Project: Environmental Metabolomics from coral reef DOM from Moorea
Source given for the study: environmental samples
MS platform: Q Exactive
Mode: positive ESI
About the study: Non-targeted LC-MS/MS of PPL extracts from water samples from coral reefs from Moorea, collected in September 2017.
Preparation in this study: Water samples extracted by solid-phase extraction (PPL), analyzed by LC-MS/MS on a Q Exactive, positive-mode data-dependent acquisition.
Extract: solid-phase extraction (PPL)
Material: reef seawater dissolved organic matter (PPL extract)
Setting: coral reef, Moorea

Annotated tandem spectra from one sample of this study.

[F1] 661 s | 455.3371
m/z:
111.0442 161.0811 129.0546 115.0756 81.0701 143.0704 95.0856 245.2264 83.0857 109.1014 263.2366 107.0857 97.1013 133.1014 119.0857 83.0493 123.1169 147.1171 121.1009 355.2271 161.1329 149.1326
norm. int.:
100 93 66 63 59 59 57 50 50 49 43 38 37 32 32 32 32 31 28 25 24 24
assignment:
[C6H7O2+] [C7H13O4+] [C6H9O3+] [C6H11O2+] [C6H9+] [C7H11O3+] [C7H11+] [C18H29+] [C6H11+] [C8H13+] [C18H31O+] [C8H11+] [C7H13+] [C10H13+] [C9H11+] [C5H7O+] [C9H15+] [C11H15+] [C9H13+] - [C12H17+] [C11H17+]
Result: C26H47O6+; most likely C26H46O6 as [M+H]+. No structure assigned.

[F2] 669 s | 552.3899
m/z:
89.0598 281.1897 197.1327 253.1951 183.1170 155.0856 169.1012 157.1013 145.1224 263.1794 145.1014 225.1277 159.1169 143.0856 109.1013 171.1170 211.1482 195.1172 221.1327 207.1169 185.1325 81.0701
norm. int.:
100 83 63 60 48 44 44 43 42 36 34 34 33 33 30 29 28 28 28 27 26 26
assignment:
- [C20H25O+] [C15H17+] [C19H25+] [C14H15+] [C12H11+] [C13H13+] [C12H13+] [C8H17O2+] [C20H23+] [C11H13+] [C16H17O+] [C12H15+] [C11H11+] [C8H13+] [C13H15+] [C16H19+] [C15H15+] [C17H17+] [C16H15+] [C14H17+] [C6H9+]
Result: C31H54NO7+; most likely C31H50O7 as [M+NH4]+. No structure assigned.

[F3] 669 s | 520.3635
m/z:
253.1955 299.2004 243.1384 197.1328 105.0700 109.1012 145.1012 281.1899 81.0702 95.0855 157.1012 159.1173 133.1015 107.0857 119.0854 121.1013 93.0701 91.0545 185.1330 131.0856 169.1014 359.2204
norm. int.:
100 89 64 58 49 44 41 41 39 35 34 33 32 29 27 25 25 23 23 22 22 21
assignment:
[C19H25+] [C20H27O2+] [C16H19O2+] [C15H17+] [C8H9+] [C8H13+] [C11H13+] [C20H25O+] [C6H9+] [C7H11+] [C12H13+] [C12H15+] [C10H13+] [C8H11+] [C9H11+] [C9H13+] [C7H9+] [C7H7+] [C14H17+] [C10H11+] [C13H13+] [C22H31O4+]
Result: Tentative composition C30H50NO6+.

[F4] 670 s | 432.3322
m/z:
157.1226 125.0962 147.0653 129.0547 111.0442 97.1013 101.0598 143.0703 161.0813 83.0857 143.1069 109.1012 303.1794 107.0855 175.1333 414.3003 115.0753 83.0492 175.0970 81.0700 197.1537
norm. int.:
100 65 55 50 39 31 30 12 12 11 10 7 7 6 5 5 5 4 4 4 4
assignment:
[C9H17O2+] [C8H13O+] [C6H11O4+] [C6H9O3+] [C6H7O2+] [C7H13+] [C5H9O2+] [C7H11O3+] [C7H13O4+] [C6H11+] [C8H15O2+] [C8H13+] [C15H27O6+] [C8H11+] [C9H19O3+] - [C6H11O2+] [C5H7O+] [C8H15O4+] - -
Result: The ion is C23H46NO6+. Likely class: Fatty Acyls.

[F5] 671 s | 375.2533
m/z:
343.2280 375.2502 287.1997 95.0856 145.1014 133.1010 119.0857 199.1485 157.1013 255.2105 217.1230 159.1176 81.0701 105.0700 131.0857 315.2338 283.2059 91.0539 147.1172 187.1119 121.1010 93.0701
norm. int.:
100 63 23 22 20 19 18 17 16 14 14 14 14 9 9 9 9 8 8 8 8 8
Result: Unknown.
